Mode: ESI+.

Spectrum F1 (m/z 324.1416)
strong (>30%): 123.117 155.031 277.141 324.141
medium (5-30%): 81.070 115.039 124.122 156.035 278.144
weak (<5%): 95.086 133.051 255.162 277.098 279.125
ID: Likely formula C14H23NO6 ([M+Na]+, ion C14H23NNaO6+). Retention time: 5.0 min.

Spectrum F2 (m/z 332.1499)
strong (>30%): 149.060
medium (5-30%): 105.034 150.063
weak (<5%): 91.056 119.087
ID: [M+NH4]+ of C18H18O5: Diethylene glycol dibenzoate, O=C(OCCOCCOC(=O)c1ccccc1)c1ccccc1. Retention time: 5.0 min.
Chance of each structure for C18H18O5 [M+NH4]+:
Diethylene glycol dibenzoate, O=C(OCCOCCOC(=O)c1ccccc1)c1ccccc1: 0.97
something else: 0.03

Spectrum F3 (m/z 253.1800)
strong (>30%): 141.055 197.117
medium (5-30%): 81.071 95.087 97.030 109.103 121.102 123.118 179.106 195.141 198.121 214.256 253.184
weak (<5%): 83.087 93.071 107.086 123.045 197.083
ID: Likely formula C15H24O3 ([M+H]+, ion C15H25O3+). Retention time: 5.1 min.

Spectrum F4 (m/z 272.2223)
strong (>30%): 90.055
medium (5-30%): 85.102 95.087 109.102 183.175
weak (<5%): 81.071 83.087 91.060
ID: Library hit: CCCCCCCCCCCC(=O)NC(C)C(=O)O; C15H29NO3; [M+H]+. Could also be N-Dodecanoyl-N-methylglycine. Retention time: 5.1 min.

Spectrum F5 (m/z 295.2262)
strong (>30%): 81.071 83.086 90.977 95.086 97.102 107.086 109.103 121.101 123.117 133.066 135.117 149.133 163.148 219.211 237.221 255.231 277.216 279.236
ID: Ion formula C18H31O3+; adduct and structure open. Retention time: 5.2 min.

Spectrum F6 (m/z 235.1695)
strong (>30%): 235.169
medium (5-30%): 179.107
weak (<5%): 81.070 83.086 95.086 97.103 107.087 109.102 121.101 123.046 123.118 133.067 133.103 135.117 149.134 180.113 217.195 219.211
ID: Main product ions: 179.107 C11H15O2+, 135.117 C10H15+, 121.101 C9H13+, 109.102 C8H13+, 95.086 C7H11+, 81.070 C6H9+. Ion formula C15H23O2+; adduct and structure open. Retention time: 5.3 min.

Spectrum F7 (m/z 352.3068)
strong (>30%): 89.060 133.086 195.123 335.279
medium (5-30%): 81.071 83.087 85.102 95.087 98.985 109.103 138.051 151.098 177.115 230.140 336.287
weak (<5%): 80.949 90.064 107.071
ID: Fragments: 335.279 C18H39O5+, 195.123 C8H19O5+. Likely formula C18H38O5 ([M+NH4]+, ion C18H42NO5+). Retention time: 5.3 min.
Chance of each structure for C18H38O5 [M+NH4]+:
2-[2-[2-(2-decoxyethoxy)ethoxy]ethoxy]ethanol, CCCCCCCCCCOCCOCCOCCOCCO: 0.37
2-[2-[2-[2-(8-methylnonoxy)ethoxy]ethoxy]ethoxy]ethanol, CC(C)CCCCCCCOCCOCCOCCOCCO: 0.05
something else: 0.58

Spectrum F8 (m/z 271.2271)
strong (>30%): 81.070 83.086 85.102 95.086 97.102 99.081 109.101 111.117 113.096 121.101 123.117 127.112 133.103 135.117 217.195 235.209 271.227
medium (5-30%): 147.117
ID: Fragment formulas: 95.086 C7H11+, 81.070 C6H9+. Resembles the [M+H]+ spectrum of 12-Hydroxy lauric acid (O=C(O)CCCCCCCCCCCO, m/z 217.1798); the precursor differs by +C4H6. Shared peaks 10, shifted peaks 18. Likely C16H30O3, observed as [M+H]+. The formula is firmer than the structure. Retention time: 5.3 min.

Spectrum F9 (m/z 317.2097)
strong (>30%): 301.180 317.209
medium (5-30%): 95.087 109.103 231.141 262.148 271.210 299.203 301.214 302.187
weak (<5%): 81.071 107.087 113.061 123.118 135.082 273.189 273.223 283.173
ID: No confident match or formula. Retention time: 5.3 min.

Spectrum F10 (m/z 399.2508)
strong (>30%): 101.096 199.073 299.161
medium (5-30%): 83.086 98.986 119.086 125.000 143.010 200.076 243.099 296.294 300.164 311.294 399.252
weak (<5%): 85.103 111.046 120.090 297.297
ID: Fragments: 299.161 C12H28O6P+, 199.073 C6H16O5P+, 101.096 C6H13O+, 83.086 C6H11+. Level 3: C18H39O7P | [M+H]+ | Tri(butoxyethyl)phosphate or isomer | CCCCOCCOP(=O)(OCCOCCCC)OCCOCCCC. Retention time: 5.3 min.

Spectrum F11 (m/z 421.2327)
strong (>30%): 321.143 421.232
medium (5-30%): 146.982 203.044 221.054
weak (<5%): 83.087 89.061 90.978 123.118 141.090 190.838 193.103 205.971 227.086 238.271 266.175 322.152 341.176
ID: Likely formula C18H39O7P ([M+Na]+, ion C18H39NaO7P+). Likely class: Organic phosphoric acids and derivatives. Retention time: 5.3 min.
Chance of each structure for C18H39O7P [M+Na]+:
Tri(butoxyethyl)phosphate, CCCCOCCOP(=O)(OCCOCCCC)OCCOCCCC: 0.17
something else: 0.83

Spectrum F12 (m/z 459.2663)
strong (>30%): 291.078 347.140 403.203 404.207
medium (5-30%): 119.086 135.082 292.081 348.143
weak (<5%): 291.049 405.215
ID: Not annotated. Retention time: 5.4 min.

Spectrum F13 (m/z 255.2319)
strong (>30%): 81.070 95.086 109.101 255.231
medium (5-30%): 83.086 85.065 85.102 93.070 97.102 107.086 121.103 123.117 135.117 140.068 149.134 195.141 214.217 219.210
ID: Main product ions: 95.086 C7H11+, 81.070 C6H9+. Ion formula C16H31O2+; adduct and structure open. Retention time: 5.4 min.

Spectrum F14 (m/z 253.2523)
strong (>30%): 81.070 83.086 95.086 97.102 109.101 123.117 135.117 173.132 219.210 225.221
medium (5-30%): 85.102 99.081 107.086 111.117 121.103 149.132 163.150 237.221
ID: Ion formula C17H33O+; adduct and structure open. Retention time: 5.5 min.

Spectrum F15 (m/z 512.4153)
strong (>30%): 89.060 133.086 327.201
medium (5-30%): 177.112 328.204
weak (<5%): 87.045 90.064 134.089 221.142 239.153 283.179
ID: Likely formula C26H54O8 ([M+NH4]+, ion C26H58NO8+). Retention time: 5.5 min.
Chance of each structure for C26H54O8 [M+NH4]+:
Dodecylheptaglycol, CCCCCCCCCCCCOCCOCCOCCOCCOCCOCCOCCO: 0.30
CCCCCCCCCCC(C)OCCOCCOCCOCCOCCOCCOCCO (in silico): 0.05
something else: 0.65

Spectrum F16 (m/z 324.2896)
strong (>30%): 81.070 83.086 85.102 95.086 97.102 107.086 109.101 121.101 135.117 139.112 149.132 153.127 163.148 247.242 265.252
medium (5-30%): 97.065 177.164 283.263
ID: Peaks explained: 247.242 C18H31+, 135.117 C10H15+, 83.086 C6H11+. Ion formula C20H38NO2+; adduct and structure open. Retention time: 5.5 min.

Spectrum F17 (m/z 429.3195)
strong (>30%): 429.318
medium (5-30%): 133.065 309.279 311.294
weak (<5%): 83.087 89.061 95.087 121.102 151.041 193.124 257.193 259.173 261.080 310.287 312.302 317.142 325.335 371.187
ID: Unknown. Retention time: 5.5 min.

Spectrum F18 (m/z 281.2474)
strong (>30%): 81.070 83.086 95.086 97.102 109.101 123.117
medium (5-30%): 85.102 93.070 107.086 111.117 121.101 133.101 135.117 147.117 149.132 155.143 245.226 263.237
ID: Main product ions: 97.102 C7H13+, 95.086 C7H11+, 81.070 C6H9+. Ion formula C18H33O2+; adduct and structure open. Retention time: 5.6 min.

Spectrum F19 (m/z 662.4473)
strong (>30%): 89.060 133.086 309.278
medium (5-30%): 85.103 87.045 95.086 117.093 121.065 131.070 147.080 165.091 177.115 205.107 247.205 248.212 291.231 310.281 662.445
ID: Fragment formulas: 247.205 C17H27O+, 133.086 C6H13O3+, 89.060 C4H9O2+, 87.045 C4H7O2+. Ion formula C34H64NO11+; adduct and structure open. Retention time: 5.6 min.

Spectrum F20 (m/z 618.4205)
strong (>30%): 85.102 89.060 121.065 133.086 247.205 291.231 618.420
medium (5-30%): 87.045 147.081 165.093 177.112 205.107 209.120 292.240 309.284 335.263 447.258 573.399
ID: Fragments: 247.205 C17H27O+, 177.112 C8H17O4+, 133.086 C6H13O3+, 121.065 C8H9O+, 89.060 C4H9O2+, 87.045 C4H7O2+. Likely formula C32H56O10 ([M+NH4]+, ion C32H60NO10+). Retention time: 5.6 min.
Chance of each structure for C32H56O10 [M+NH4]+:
CCCCCCCCCc1ccc(OCCOCCOCCOCCOCCOCCOCCOCCC(=O)O)cc1: 0.30
CCCCCCCCCc1ccc(OCCOCCOCCOCCOCCOCCOCCOCC(=O)OC)cc1: 0.03
something else: 0.67

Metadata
Listed for the study as a whole: Homo sapiens, environmental samples
Mass spectrometer: Orbitrap (Q-Exactive)
Study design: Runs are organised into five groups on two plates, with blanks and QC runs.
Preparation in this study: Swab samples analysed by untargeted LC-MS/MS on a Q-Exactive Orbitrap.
Material: swab
Accession: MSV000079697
